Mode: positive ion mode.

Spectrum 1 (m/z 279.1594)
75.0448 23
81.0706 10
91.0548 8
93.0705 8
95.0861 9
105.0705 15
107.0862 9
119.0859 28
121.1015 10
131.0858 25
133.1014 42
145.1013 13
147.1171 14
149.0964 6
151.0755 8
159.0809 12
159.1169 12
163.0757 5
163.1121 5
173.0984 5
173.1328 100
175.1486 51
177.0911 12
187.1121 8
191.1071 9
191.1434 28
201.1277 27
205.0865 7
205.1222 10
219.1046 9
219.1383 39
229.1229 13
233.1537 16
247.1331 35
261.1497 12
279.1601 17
Composition C16H23O4+; not identified further. Estimated probability 1.00. Eluted at 5.2 min.
Peaks: 279.1601 precursor; 261.1497 C16H21O3+; 247.1331 C15H19O3+; 233.1537 C15H21O2+; 229.1229 C15H17O2+; 219.1383 C14H19O2+; 205.1222 C13H17O2+; 205.0865 C12H13O3+; 201.1277 C14H17O+; 191.1434 C13H19O+; 191.1071 C12H15O2+; 187.1121 C13H15O+; 177.0911 C11H13O2+; 175.1486 C13H19+; 173.1328 C13H17+; 163.1121 C11H15O+; 163.0757 C10H11O2+; 159.1169 C12H15+; 159.0809 C11H11O+; 151.0755 C9H11O2+; 149.0964 C10H13O+; 147.1171 C11H15+; 145.1013 C11H13+; 133.1014 C10H13+; 131.0858 C10H11+; 121.1015 C9H13+; 119.0859 C9H11+; 107.0862 C8H11+; 105.0705 C8H9+; 95.0861 C7H11+; 93.0705 C7H9+; 91.0548 C7H7+; 81.0706 C6H9+; 75.0448 C3H7O2+

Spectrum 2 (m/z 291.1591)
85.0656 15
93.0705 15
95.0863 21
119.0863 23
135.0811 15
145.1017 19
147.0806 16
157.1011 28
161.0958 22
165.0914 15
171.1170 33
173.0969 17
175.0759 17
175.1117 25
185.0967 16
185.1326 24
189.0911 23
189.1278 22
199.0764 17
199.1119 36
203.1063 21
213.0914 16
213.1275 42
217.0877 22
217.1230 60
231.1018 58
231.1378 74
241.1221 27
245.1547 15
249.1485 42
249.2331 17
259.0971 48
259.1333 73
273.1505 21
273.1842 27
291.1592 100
Composition C17H23O4+; not identified further. Estimated probability 1.00. Eluted at 5.2 min.
Peaks: 291.1592 precursor; 273.1505 C17H21O3+; 259.1333 C16H19O3+; 249.1485 C15H21O3+; 245.1547 C16H21O2+; 231.1378 C15H19O2+; 231.1018 C14H15O3+; 217.1230 C14H17O2+; 217.0877 C13H13O3+; 213.1275 C15H17O+; 213.0914 C14H13O2+; 199.1119 C14H15O+; 189.1278 C13H17O+; 189.0911 C12H13O2+; 185.1326 C14H17+; 185.0967 C13H13O+; 175.1117 C12H15O+; 175.0759 C11H11O2+; 173.0969 C12H13O+; 171.1170 C13H15+; 165.0914 C10H13O2+; 161.0958 C11H13O+; 157.1011 C12H13+; 147.0806 C10H11O+; 145.1017 C11H13+; 135.0811 C9H11O+; 119.0863 C9H11+; 95.0863 C7H11+; 93.0705 C7H9+; 85.0656 C5H9O+

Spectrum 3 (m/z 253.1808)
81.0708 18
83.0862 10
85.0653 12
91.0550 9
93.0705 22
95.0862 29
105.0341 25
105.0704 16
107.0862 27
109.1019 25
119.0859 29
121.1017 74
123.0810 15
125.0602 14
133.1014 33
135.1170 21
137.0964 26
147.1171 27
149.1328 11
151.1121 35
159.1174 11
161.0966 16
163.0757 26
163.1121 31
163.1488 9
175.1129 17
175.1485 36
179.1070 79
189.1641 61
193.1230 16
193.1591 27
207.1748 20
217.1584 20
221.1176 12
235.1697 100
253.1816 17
Composition C15H25O3+; not identified further. Estimated probability 1.00. Eluted at 5.2 min.
Peaks: 253.1816 precursor; 235.1697 C15H23O2+; 207.1748 C14H23O+; 193.1591 C13H21O+; 193.1230 C12H17O2+; 189.1641 C14H21+; 179.1070 C11H15O2+; 175.1485 C13H19+; 175.1129 C12H15O+; 163.1488 C12H19+; 163.1121 C11H15O+; 159.1174 C12H15+; 151.1121 C10H15O+; 149.1328 C11H17+; 147.1171 C11H15+; 137.0964 C9H13O+; 135.1170 C10H15+; 133.1014 C10H13+; 125.0602 C7H9O2+; 123.0810 C8H11O+; 121.1017 C9H13+; 119.0859 C9H11+; 109.1019 C8H13+; 107.0862 C8H11+; 105.0704 C8H9+; 105.0341 C7H5O+; 95.0862 C7H11+; 93.0705 C7H9+; 91.0550 C7H7+; 85.0653 C5H9O+; 83.0862 C6H11+; 81.0708 C6H9+

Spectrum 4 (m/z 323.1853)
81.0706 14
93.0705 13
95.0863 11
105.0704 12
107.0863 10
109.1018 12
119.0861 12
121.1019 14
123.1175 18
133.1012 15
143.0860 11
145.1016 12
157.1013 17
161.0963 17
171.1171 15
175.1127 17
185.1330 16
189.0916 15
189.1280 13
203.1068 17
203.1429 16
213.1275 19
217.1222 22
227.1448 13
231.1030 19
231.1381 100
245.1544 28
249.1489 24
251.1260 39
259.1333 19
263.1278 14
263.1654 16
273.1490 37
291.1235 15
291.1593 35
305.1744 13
Composition C18H27O5+; not identified further. Estimated probability 0.99. Eluted at 5.2 min.
Peaks: 291.1593 C17H23O4+; 273.1490 C17H21O3+; 263.1654 C16H23O3+; 263.1278 C15H19O4+; 259.1333 C16H19O3+; 249.1489 C15H21O3+; 245.1544 C16H21O2+; 231.1381 C15H19O2+; 227.1448 C16H19O+; 217.1222 C14H17O2+; 213.1275 C15H17O+; 203.1429 C14H19O+; 203.1068 C13H15O2+; 189.1280 C13H17O+; 189.0916 C12H13O2+; 185.1330 C14H17+; 175.1127 C12H15O+; 171.1171 C13H15+; 161.0963 C11H13O+; 157.1013 C12H13+; 145.1016 C11H13+; 143.0860 C11H11+; 133.1012 C10H13+; 123.1175 C9H15+; 121.1019 C9H13+; 119.0861 C9H11+; 109.1018 C8H13+; 107.0863 C8H11+; 105.0704 C8H9+; 95.0863 C7H11+; 93.0705 C7H9+; 81.0706 C6H9+

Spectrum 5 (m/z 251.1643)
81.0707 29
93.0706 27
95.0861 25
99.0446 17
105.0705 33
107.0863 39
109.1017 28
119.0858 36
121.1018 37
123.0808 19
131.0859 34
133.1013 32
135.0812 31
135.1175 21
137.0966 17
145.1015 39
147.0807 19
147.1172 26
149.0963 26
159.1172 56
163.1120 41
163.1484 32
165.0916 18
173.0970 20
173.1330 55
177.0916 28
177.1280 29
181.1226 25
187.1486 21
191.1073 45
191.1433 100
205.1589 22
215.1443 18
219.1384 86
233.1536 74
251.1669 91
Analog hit: Methyl jasmonate | CCC=CCC1C(=O)CCC1CC(=O)OC | [M+H]+ | delta +26.0157 | +C2H2. Ion C15H23O3+, neutral C15H22O3. The link is tentative. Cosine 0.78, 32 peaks. Eluted at 5.2 min.
Peaks: 251.1669 precursor; 233.1536 C15H21O2+; 219.1384 C14H19O2+; 215.1443 C15H19O+; 191.1433 C13H19O+; 191.1073 C12H15O2+; 187.1486 C14H19+; 177.1280 C12H17O+; 177.0916 C11H13O2+; 173.1330 C13H17+; 165.0916 C10H13O2+; 159.1172 C12H15+; 149.0963 C10H13O+; 147.1172 C11H15+; 145.1015 C11H13+; 137.0966 C9H13O+; 135.1175 C10H15+; 135.0812 C9H11O+; 133.1013 C10H13+; 131.0859 C10H11+; 123.0808 C8H11O+; 121.1018 C9H13+; 119.0858 C9H11+; 109.1017 C8H13+; 107.0863 C8H11+; 105.0705 C8H9+; 95.0861 C7H11+; 93.0706 C7H9+; 81.0707 C6H9+

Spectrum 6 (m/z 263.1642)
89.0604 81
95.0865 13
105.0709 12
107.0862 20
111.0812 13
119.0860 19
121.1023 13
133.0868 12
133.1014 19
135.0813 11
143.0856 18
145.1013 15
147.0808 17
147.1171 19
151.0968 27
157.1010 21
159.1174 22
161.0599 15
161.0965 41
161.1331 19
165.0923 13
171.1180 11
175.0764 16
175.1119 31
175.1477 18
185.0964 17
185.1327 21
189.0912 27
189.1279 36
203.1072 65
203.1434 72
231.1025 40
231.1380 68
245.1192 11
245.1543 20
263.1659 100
Composition C16H23O3+; not identified further. Estimated probability 1.00. Eluted at 5.2 min.
Peaks: 263.1659 precursor; 245.1543 C16H21O2+; 231.1380 C15H19O2+; 203.1434 C14H19O+; 203.1072 C13H15O2+; 189.1279 C13H17O+; 189.0912 C12H13O2+; 185.1327 C14H17+; 185.0964 C13H13O+; 175.1119 C12H15O+; 175.0764 C11H11O2+; 171.1180 C13H15+; 165.0923 C10H13O2+; 161.1331 C12H17+; 161.0965 C11H13O+; 161.0599 C10H9O2+; 159.1174 C12H15+; 157.1010 C12H13+; 147.1171 C11H15+; 147.0808 C10H11O+; 145.1013 C11H13+; 143.0856 C11H11+; 135.0813 C9H11O+; 133.1014 C10H13+; 121.1023 C9H13+; 119.0860 C9H11+; 111.0812 C7H11O+; 107.0862 C8H11+; 105.0709 C8H9+; 95.0865 C7H11+

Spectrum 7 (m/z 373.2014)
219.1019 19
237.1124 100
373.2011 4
Composition C22H29O5+; not identified further. Estimated probability 1.00. Eluted at 5.2 min.
Peaks: 373.2011 precursor; 237.1124 C13H17O4+; 219.1019 C13H15O3+

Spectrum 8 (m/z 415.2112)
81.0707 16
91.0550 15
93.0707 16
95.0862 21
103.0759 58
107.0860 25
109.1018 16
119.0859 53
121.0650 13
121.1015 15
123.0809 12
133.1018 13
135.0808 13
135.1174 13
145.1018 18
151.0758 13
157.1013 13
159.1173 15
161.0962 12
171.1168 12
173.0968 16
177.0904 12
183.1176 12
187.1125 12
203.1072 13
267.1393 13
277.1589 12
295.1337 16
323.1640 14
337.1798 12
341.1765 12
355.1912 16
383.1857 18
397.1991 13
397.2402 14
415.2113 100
Composition C24H31O6+; not identified further. Estimated probability 0.99. Eluted at 5.2 min.
Peaks: 415.2113 precursor; 383.1857 C23H27O5+; 355.1912 C22H27O4+; 341.1765 C21H25O4+; 337.1798 C22H25O3+; 323.1640 C21H23O3+; 295.1337 C19H19O3+; 277.1589 C20H21O+; 267.1393 C18H19O2+; 203.1072 C13H15O2+; 187.1125 C13H15O+; 183.1176 C14H15+; 173.0968 C12H13O+; 171.1168 C13H15+; 161.0962 C11H13O+; 159.1173 C12H15+; 157.1013 C12H13+; 151.0758 C9H11O2+; 145.1018 C11H13+; 135.1174 C10H15+; 135.0808 C9H11O+; 133.1018 C10H13+; 123.0809 C8H11O+; 121.1015 C9H13+; 121.0650 C8H9O+; 119.0859 C9H11+; 109.1018 C8H13+; 107.0860 C8H11+; 103.0759 C5H11O2+; 95.0862 C7H11+; 93.0707 C7H9+; 91.0550 C7H7+; 81.0707 C6H9+

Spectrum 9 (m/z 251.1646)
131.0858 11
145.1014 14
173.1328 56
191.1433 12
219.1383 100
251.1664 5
Likely formula C15H22O3 ([M+H]+, ion C15H23O3+). Estimated probability 0.96. Eluted at 5.3 min.
Peaks: 251.1664 precursor; 219.1383 C14H19O2+; 191.1433 C13H19O+; 173.1328 C13H17+; 145.1014 C11H13+; 131.0858 C10H11+
Chance of each structure for C15H22O3 [M+H]+: C=C1C2CCC(C)(C)C1CCC(=O)C2C(=O)OC: 0.06; 3-(2-adamantyl)-2-(methoxymethyl)prop-2-enoic acid, COCC(=CC1C2CC3CC(C2)CC1C3)C(=O)O: 0.04; not listed: 0.90

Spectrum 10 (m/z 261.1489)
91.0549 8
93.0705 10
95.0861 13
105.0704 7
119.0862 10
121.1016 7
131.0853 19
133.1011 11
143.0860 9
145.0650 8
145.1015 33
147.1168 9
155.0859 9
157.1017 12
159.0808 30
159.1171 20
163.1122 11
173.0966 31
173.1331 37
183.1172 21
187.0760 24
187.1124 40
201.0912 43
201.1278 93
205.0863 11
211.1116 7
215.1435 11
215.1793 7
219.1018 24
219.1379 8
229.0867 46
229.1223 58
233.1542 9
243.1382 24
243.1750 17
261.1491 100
Composition C16H21O3+; not identified further. Estimated probability 1.00. Eluted at 5.3 min.
Peaks: 261.1491 precursor; 243.1382 C16H19O2+; 233.1542 C15H21O2+; 229.1223 C15H17O2+; 219.1379 C14H19O2+; 219.1018 C13H15O3+; 215.1435 C15H19O+; 211.1116 C15H15O+; 205.0863 C12H13O3+; 201.1278 C14H17O+; 201.0912 C13H13O2+; 187.1124 C13H15O+; 187.0760 C12H11O2+; 183.1172 C14H15+; 173.1331 C13H17+; 173.0966 C12H13O+; 163.1122 C11H15O+; 159.1171 C12H15+; 159.0808 C11H11O+; 157.1017 C12H13+; 155.0859 C12H11+; 147.1168 C11H15+; 145.1015 C11H13+; 145.0650 C10H9O+; 143.0860 C11H11+; 133.1011 C10H13+; 131.0853 C10H11+; 121.1016 C9H13+; 119.0862 C9H11+; 105.0704 C8H9+; 95.0861 C7H11+; 93.0705 C7H9+; 91.0549 C7H7+

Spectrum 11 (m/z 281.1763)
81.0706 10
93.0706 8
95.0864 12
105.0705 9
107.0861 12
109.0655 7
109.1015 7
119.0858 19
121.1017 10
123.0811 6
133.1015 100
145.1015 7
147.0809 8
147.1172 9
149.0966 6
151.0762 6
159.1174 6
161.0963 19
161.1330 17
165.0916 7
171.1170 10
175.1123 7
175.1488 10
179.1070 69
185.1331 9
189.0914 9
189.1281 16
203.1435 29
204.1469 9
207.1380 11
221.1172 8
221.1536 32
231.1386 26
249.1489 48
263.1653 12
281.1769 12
Composition C16H25O4+; not identified further. Estimated probability 1.00. Eluted at 5.3 min.
Peaks: 281.1769 precursor; 263.1653 C16H23O3+; 249.1489 C15H21O3+; 231.1386 C15H19O2+; 221.1536 C14H21O2+; 221.1172 C13H17O3+; 207.1380 C13H19O2+; 203.1435 C14H19O+; 189.1281 C13H17O+; 185.1331 C14H17+; 179.1070 C11H15O2+; 175.1488 C13H19+; 175.1123 C12H15O+; 171.1170 C13H15+; 165.0916 C10H13O2+; 161.1330 C12H17+; 161.0963 C11H13O+; 159.1174 C12H15+; 151.0762 C9H11O2+; 149.0966 C10H13O+; 147.1172 C11H15+; 147.0809 C10H11O+; 145.1015 C11H13+; 133.1015 C10H13+; 123.0811 C8H11O+; 121.1017 C9H13+; 119.0858 C9H11+; 109.1015 C8H13+; 109.0655 C7H9O+; 107.0861 C8H11+; 105.0705 C8H9+; 95.0864 C7H11+; 93.0706 C7H9+; 81.0706 C6H9+

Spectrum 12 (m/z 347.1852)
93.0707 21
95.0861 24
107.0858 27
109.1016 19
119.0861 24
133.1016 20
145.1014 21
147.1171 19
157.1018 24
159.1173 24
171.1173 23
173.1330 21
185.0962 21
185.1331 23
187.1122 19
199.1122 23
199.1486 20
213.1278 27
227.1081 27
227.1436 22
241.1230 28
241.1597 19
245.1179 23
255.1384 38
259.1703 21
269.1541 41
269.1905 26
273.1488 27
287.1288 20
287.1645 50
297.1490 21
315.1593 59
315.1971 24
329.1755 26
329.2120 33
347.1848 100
Composition C20H27O5+; not identified further. Estimated probability 1.00. Eluted at 5.4 min.
Peaks: 347.1848 precursor; 329.1755 C20H25O4+; 315.1593 C19H23O4+; 297.1490 C19H21O3+; 287.1645 C18H23O3+; 287.1288 C17H19O4+; 273.1488 C17H21O3+; 269.1905 C19H25O+; 269.1541 C18H21O2+; 259.1703 C17H23O2+; 255.1384 C17H19O2+; 245.1179 C15H17O3+; 241.1597 C17H21O+; 241.1230 C16H17O2+; 227.1436 C16H19O+; 227.1081 C15H15O2+; 213.1278 C15H17O+; 199.1486 C15H19+; 199.1122 C14H15O+; 187.1122 C13H15O+; 185.1331 C14H17+; 185.0962 C13H13O+; 173.1330 C13H17+; 171.1173 C13H15+; 159.1173 C12H15+; 157.1018 C12H13+; 147.1171 C11H15+; 145.1014 C11H13+; 133.1016 C10H13+; 119.0861 C9H11+; 109.1016 C8H13+; 107.0858 C8H11+; 95.0861 C7H11+; 93.0707 C7H9+

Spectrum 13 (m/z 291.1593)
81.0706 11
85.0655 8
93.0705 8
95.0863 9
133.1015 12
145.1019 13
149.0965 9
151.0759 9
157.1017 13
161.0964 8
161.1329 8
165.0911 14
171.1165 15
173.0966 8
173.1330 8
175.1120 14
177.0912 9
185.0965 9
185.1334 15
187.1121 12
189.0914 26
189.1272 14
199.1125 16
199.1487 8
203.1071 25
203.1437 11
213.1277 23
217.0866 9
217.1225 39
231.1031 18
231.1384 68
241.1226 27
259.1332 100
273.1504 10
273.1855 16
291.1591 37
Composition C17H23O4+; not identified further. Estimated probability 1.00. Eluted at 5.4 min.
Peaks: 291.1591 precursor; 273.1504 C17H21O3+; 259.1332 C16H19O3+; 241.1226 C16H17O2+; 231.1384 C15H19O2+; 231.1031 C14H15O3+; 217.1225 C14H17O2+; 217.0866 C13H13O3+; 213.1277 C15H17O+; 203.1437 C14H19O+; 203.1071 C13H15O2+; 199.1487 C15H19+; 199.1125 C14H15O+; 189.0914 C12H13O2+; 187.1121 C13H15O+; 185.1334 C14H17+; 185.0965 C13H13O+; 177.0912 C11H13O2+; 175.1120 C12H15O+; 173.1330 C13H17+; 173.0966 C12H13O+; 165.0911 C10H13O2+; 161.1329 C12H17+; 161.0964 C11H13O+; 157.1017 C12H13+; 151.0759 C9H11O2+; 149.0965 C10H13O+; 145.1019 C11H13+; 133.1015 C10H13+; 95.0863 C7H11+; 93.0705 C7H9+; 85.0655 C5H9O+; 81.0706 C6H9+

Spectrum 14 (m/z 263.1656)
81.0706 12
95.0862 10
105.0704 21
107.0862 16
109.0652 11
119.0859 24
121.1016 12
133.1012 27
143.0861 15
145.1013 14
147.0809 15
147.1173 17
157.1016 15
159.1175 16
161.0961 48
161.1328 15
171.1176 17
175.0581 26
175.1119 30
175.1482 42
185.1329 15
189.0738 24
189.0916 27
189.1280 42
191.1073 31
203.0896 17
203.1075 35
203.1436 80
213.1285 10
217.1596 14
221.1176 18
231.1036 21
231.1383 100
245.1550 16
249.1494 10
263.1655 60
Composition C16H23O3+; not identified further. Estimated probability 1.00. Eluted at 5.5 min.
Peaks: 263.1655 precursor; 249.1494 C15H21O3+; 245.1550 C16H21O2+; 231.1383 C15H19O2+; 221.1176 C13H17O3+; 217.1596 C15H21O+; 213.1285 C15H17O+; 203.1436 C14H19O+; 203.1075 C13H15O2+; 191.1073 C12H15O2+; 189.1280 C13H17O+; 189.0916 C12H13O2+; 185.1329 C14H17+; 175.1482 C13H19+; 175.1119 C12H15O+; 171.1176 C13H15+; 161.1328 C12H17+; 161.0961 C11H13O+; 159.1175 C12H15+; 157.1016 C12H13+; 147.1173 C11H15+; 147.0809 C10H11O+; 145.1013 C11H13+; 143.0861 C11H11+; 133.1012 C10H13+; 121.1016 C9H13+; 119.0859 C9H11+; 109.0652 C7H9O+; 107.0862 C8H11+; 105.0704 C8H9+; 95.0862 C7H11+; 81.0706 C6H9+

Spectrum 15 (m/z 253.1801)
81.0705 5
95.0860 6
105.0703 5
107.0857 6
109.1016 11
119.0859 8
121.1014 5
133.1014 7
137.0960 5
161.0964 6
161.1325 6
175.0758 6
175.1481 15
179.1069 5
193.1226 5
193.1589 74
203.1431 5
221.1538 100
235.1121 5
Likely formula C15H24O3 ([M+H]+, ion C15H25O3+). Estimated probability 0.94. Eluted at 5.5 min.
Peaks: 221.1538 C14H21O2+; 203.1431 C14H19O+; 193.1589 C13H21O+; 193.1226 C12H17O2+; 179.1069 C11H15O2+; 175.1481 C13H19+; 161.1325 C12H17+; 137.0960 C9H13O+; 133.1014 C10H13+; 121.1014 C9H13+; 119.0859 C9H11+; 109.1016 C8H13+; 107.0857 C8H11+; 105.0703 C8H9+; 95.0860 C7H11+; 81.0705 C6H9+

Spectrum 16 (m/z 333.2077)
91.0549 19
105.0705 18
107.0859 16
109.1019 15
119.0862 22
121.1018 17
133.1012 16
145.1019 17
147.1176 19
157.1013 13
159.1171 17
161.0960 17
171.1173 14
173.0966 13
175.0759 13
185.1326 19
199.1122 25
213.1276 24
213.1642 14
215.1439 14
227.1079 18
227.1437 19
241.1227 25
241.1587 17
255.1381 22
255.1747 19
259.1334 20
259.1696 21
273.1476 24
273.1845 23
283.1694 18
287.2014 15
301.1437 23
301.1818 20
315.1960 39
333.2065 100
Composition C20H29O4+; not identified further. Estimated probability 1.00. Eluted at 5.5 min.
Peaks: 333.2065 precursor; 315.1960 C20H27O3+; 301.1818 C19H25O3+; 287.2014 C19H27O2+; 283.1694 C19H23O2+; 259.1696 C17H23O2+; 259.1334 C16H19O3+; 255.1747 C18H23O+; 255.1381 C17H19O2+; 241.1587 C17H21O+; 227.1437 C16H19O+; 215.1439 C15H19O+; 213.1642 C16H21+; 213.1276 C15H17O+; 199.1122 C14H15O+; 185.1326 C14H17+; 175.0759 C11H11O2+; 173.0966 C12H13O+; 171.1173 C13H15+; 161.0960 C11H13O+; 159.1171 C12H15+; 157.1013 C12H13+; 147.1176 C11H15+; 145.1019 C11H13+; 133.1012 C10H13+; 121.1018 C9H13+; 119.0862 C9H11+; 109.1019 C8H13+; 107.0859 C8H11+; 105.0705 C8H9+; 91.0549 C7H7+

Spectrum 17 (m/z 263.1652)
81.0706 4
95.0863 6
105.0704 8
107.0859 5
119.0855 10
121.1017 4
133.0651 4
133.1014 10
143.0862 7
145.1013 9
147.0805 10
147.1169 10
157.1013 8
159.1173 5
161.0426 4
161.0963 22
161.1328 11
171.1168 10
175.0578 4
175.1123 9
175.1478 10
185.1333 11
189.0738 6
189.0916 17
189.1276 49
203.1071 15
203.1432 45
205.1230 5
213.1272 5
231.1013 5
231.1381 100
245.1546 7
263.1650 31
Composition C16H23O3+; not identified further. Estimated probability 1.00. Eluted at 5.6 min.
Peaks: 263.1650 precursor; 245.1546 C16H21O2+; 231.1381 C15H19O2+; 213.1272 C15H17O+; 205.1230 C13H17O2+; 203.1432 C14H19O+; 203.1071 C13H15O2+; 189.1276 C13H17O+; 189.0916 C12H13O2+; 185.1333 C14H17+; 175.1123 C12H15O+; 171.1168 C13H15+; 161.1328 C12H17+; 161.0963 C11H13O+; 159.1173 C12H15+; 157.1013 C12H13+; 147.1169 C11H15+; 147.0805 C10H11O+; 145.1013 C11H13+; 143.0862 C11H11+; 133.1014 C10H13+; 133.0651 C9H9O+; 121.1017 C9H13+; 119.0855 C9H11+; 107.0859 C8H11+; 105.0704 C8H9+; 95.0863 C7H11+; 81.0706 C6H9+

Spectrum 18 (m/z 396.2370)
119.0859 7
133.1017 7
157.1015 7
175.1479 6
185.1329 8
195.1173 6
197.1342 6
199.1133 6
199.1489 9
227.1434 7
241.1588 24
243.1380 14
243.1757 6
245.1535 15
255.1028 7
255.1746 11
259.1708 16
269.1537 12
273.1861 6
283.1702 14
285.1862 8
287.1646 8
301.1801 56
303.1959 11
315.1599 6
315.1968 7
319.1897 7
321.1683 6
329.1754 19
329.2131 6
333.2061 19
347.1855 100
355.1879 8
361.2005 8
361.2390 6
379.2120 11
Likely formula C21H30O6 ([M+NH4]+, ion C21H34NO6+). Estimated probability 0.95. Eluted at 5.6 min.
Peaks: 379.2120 C21H31O6+; 347.1855 C20H27O5+; 333.2061 C20H29O4+; 329.1754 C20H25O4+; 315.1968 C20H27O3+; 315.1599 C19H23O4+; 303.1959 C19H27O3+; 301.1801 C19H25O3+; 287.1646 C18H23O3+; 285.1862 C19H25O2+; 283.1702 C19H23O2+; 273.1861 C18H25O2+; 269.1537 C18H21O2+; 259.1708 C17H23O2+; 255.1746 C18H23O+; 245.1535 C16H21O2+; 243.1757 C17H23O+; 199.1489 C15H19+; 199.1133 C14H15O+; 197.1342 C15H17+; 195.1173 C15H15+; 185.1329 C14H17+; 175.1479 C13H19+; 157.1015 C12H13+; 133.1017 C10H13+; 119.0859 C9H11+

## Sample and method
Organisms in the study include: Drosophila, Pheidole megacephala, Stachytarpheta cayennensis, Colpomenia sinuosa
MS platform: Q Exactive
Sample metadata: latitude and longitude as deposited: 21.64 N, 158.06 W; extract: methanol (100%); material: seawater dissolved organic matter; method: C18 reverse phase, positive mode, Q Exactive
Study: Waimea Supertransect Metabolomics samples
